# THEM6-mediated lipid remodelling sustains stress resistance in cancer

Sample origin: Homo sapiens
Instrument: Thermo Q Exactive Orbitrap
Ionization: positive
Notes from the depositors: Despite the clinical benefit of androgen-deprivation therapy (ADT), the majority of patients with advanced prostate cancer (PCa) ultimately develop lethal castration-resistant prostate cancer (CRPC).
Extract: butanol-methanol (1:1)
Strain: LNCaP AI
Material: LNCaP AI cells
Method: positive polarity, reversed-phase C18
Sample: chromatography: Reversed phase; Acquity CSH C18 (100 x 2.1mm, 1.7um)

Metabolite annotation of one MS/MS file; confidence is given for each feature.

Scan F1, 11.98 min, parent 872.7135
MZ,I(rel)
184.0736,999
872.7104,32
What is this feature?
Level 3: PC 42:1 | C50H98NO8P | [M+H]+.
Assigned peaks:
184.0736: C5H15NO4P+
872.7104: C50H99NO8P+ (precursor)

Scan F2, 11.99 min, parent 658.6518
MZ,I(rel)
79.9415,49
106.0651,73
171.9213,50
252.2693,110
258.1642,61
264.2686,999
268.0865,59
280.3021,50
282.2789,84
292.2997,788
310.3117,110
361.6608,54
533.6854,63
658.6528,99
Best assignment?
ceramide; Cer 44:2;O2; C44H85NO3; [M+H-H2O]+. Only the total of carbons and double bonds is known.
Assigned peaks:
106.0651: C7H8N+
252.2693: C17H34N+
264.2686: C18H34N+
282.2789: C18H36NO+
292.2997: C20H38N+
310.3117: C20H40NO+
658.6528: C44H84NO2+ (precursor)

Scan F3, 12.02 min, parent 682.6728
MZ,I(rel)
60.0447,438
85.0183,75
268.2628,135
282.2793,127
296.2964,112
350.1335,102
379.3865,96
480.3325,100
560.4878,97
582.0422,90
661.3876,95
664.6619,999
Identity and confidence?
C43H88NO4+; most likely C43H87NO4 as [M+H]+. No structure assigned.
Assigned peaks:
60.0447: C2H6NO+
268.2628: C17H34NO+
282.2793: C18H36NO+
296.2964: C19H38NO+
664.6619: C43H86NO3+

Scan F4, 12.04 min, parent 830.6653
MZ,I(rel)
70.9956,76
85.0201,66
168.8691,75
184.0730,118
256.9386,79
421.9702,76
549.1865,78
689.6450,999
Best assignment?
Composition C47H93NO8P+; not identified further.
Assigned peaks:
184.0730: C5H15NO4P+
689.6450: C45H85O4+

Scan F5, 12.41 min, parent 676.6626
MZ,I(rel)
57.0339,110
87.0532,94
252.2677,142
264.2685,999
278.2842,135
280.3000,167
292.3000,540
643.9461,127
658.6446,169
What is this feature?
C44H86NO3+; most likely C44H85NO3 as [M+H]+. No structure assigned.
Assigned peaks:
57.0339: C3H5O+
252.2677: C17H34N+
264.2685: C18H34N+
278.2842: C19H36N+
280.3000: C19H38N+
292.3000: C20H38N+

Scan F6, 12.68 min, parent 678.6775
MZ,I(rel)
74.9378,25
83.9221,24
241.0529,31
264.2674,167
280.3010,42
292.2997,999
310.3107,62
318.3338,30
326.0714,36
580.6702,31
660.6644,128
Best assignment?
C44H88NO3+; most likely C44H87NO3 as [M+H]+. No structure assigned. Likely class: Sphingolipids.
Assigned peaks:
280.3010: C19H38N+
292.2997: C20H38N+
310.3107: C20H40NO+
660.6644: C44H86NO2+

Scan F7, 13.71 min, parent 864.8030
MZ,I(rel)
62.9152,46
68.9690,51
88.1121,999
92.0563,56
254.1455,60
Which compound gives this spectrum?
Composition C54H106NO6+; not identified further.

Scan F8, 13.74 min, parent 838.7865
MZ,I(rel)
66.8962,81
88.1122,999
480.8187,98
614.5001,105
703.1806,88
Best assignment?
Composition C52H104NO6+; not identified further.

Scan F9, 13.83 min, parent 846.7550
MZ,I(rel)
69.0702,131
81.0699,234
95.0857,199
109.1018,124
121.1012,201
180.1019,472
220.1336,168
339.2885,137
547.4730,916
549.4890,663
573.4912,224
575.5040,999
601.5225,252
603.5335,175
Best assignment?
Composition C53H100NO6+; not identified further.
Assigned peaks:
69.0702: C5H9+
81.0699: C6H9+
95.0857: C7H11+
109.1018: C8H13+
121.1012: C9H13+
180.1019: C10H14NO2+
220.1336: C13H18NO2+
339.2885: C21H39O3+
547.4730: C35H63O4+
549.4890: C35H65O4+
573.4912: C37H65O4+
575.5040: C37H67O4+
601.5225: C39H69O4+
603.5335: C39H71O4+

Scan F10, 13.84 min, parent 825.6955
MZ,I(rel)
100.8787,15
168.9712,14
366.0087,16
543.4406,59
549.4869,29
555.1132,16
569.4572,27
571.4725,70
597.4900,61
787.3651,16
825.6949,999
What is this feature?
Ion formula probably C51H94NaO6+.
Assigned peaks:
569.4572: C35H62NaO4+
825.6949: C51H94NaO6+ (precursor)

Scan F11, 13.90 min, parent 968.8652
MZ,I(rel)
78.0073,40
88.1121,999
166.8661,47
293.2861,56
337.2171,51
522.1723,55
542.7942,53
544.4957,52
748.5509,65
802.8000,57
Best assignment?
Composition C62H114NO6+; not identified further.
Assigned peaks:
337.2171: C23H29O2+
544.4957: C32H66NO5+
802.8000: C53H104NO3+

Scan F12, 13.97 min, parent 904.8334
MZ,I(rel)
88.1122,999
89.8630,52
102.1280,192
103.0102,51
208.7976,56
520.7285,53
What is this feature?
Composition C57H110NO6+; not identified further.

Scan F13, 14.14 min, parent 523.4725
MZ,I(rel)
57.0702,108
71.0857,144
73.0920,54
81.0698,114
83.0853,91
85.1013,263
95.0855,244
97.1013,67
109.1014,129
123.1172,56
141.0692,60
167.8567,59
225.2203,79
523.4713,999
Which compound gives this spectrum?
C33H63O4+; most likely C33H64O5 as [M+H-H2O]+. No structure assigned.
Assigned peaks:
57.0702: C4H9+
71.0857: C5H11+
81.0698: C6H9+
83.0853: C6H11+
85.1013: C6H13+
95.0855: C7H11+
97.1013: C7H13+
109.1014: C8H13+
123.1172: C9H15+
141.0692: C11H9+
523.4713: C33H63O4+ (precursor)

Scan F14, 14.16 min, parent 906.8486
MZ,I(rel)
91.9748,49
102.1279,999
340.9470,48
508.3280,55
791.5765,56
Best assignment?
Composition C57H112NO6+; not identified further.

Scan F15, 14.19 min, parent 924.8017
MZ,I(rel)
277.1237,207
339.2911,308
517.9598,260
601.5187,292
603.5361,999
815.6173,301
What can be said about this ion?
C59H106NO6+; most likely C59H102O6 as [M+NH4]+. No structure assigned.
Assigned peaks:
277.1237: C19H17O2+
339.2911: C21H39O3+
601.5187: C39H69O4+
603.5361: C39H71O4+

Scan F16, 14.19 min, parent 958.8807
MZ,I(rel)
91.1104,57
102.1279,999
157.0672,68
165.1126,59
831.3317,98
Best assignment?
Composition C61H116NO6+; not identified further.
Assigned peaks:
165.1126: C7H17O4+

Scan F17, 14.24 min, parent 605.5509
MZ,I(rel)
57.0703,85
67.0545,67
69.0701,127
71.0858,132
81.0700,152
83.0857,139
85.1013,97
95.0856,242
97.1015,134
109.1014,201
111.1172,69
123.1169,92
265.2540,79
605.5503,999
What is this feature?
C39H73O4+; most likely C39H74O5 as [M+H-H2O]+. No structure assigned.
Assigned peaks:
57.0703: C4H9+
67.0545: C5H7+
69.0701: C5H9+
71.0858: C5H11+
81.0700: C6H9+
83.0857: C6H11+
85.1013: C6H13+
95.0856: C7H11+
97.1015: C7H13+
109.1014: C8H13+
111.1172: C8H15+
123.1169: C9H15+
265.2540: C18H33O+
605.5503: C39H73O4+ (precursor)

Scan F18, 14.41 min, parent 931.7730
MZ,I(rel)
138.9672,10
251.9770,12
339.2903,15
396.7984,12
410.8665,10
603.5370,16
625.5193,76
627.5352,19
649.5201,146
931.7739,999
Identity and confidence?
Ion formula probably C59H104NaO6+.
Assigned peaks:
339.2903: C21H39O3+
603.5370: C39H71O4+
931.7739: C59H104NaO6+ (precursor)

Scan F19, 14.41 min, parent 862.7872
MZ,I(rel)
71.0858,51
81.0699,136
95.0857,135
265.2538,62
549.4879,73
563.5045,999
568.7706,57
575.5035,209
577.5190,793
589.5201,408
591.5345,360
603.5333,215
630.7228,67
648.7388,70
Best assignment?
Lipid: TG 51:2 (C54H100O6, [M+NH4]+).
Assigned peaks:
71.0858: C5H11+
81.0699: C6H9+
95.0857: C7H11+
265.2538: C18H33O+
549.4879: C35H65O4+
563.5045: C36H67O4+
575.5035: C37H67O4+
577.5190: C37H69O4+
589.5201: C38H69O4+
591.5345: C38H71O4+
603.5333: C39H71O4+
648.7388: C45H94N+

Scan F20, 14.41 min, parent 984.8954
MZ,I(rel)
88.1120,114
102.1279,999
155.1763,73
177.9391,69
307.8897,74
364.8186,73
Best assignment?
Composition C63H118NO6+; not identified further.

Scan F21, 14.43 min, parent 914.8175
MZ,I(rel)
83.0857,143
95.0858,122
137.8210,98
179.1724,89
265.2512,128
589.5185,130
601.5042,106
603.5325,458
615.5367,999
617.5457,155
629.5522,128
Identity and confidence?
Level 3: TG 55:4 | C58H104O6 | [M+NH4]+.
Assigned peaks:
83.0857: C6H11+
95.0858: C7H11+
589.5185: C38H69O4+
601.5042: C38H67NO4+•
603.5325: C39H71O4+
615.5367: C40H71O4+
629.5522: C41H73O4+

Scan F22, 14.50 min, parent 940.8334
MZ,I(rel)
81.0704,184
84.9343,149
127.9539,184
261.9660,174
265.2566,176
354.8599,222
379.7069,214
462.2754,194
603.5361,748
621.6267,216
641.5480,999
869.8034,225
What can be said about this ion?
Composition C60H110NO6+; not identified further.
Assigned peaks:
81.0704: C6H9+
603.5361: C39H71O4+
641.5480: C42H73O4+
869.8034: C60H103NO2+•

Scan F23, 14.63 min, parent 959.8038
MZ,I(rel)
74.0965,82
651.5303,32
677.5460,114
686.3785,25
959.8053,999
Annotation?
Ion formula probably C61H108NaO6+.
Assigned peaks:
651.5303: C41H72NaO4+
677.5460: C43H74NaO4+
959.8053: C61H108NaO6+ (precursor)

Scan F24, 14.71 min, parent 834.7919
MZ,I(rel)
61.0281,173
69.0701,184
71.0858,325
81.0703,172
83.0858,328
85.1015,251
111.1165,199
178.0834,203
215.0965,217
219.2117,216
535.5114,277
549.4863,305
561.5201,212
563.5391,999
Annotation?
Ion formula probably C53H104NO5+.
Assigned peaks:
61.0281: C2H5O2+
69.0701: C5H9+
71.0858: C5H11+
81.0703: C6H9+
83.0858: C6H11+
85.1015: C6H13+
111.1165: C8H15+
219.2117: C16H27+
535.5114: C35H67O3+
549.4863: C35H65O4+
563.5391: C37H71O3+

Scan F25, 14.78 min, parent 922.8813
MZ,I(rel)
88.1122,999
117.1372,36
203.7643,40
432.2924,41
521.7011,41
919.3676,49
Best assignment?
Composition C58H116NO6+; not identified further.

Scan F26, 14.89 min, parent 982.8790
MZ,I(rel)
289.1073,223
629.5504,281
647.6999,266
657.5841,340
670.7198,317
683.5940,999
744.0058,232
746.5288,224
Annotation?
[M+NH4]+ of TG 60:5, C63H112O6 (rule-based lipid annotation).
Assigned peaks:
289.1073: C16H17O5+
629.5504: C41H73O4+
657.5841: C43H77O4+

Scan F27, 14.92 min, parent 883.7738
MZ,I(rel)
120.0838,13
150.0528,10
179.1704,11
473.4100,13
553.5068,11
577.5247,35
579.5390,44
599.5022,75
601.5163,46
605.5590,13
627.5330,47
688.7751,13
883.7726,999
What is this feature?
Ion formula probably C55H104NaO6+.
Assigned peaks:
599.5022: C37H68NaO4+
601.5163: C37H70NaO4+
627.5330: C39H72NaO4+
883.7726: C55H104NaO6+ (precursor)

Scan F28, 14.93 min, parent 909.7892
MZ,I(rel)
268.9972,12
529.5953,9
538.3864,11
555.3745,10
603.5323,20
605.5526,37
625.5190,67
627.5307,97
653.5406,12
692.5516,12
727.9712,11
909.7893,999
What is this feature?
Ion formula probably C57H106NaO6+.
Assigned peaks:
603.5323: C37H72NaO4+
605.5526: C39H73O4+
625.5190: C39H70NaO4+
627.5307: C39H72NaO4+
909.7893: C57H106NaO6+ (precursor)

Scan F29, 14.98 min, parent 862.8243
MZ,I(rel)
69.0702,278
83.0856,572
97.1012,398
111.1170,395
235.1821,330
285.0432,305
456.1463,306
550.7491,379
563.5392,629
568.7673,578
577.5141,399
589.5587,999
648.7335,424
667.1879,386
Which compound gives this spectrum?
C55H108NO5+; most likely C55H104O5 as [M+NH4]+. No structure assigned.
Assigned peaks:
69.0702: C5H9+
83.0856: C6H11+
97.1012: C7H13+
111.1170: C8H15+
563.5392: C37H71O3+
589.5587: C39H73O3+

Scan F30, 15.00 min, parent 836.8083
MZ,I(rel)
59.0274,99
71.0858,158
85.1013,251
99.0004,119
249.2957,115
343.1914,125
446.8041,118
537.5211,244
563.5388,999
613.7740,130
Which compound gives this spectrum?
Ion formula probably C53H106NO5+.
Assigned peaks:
71.0858: C5H11+
85.1013: C6H13+
563.5388: C37H71O3+
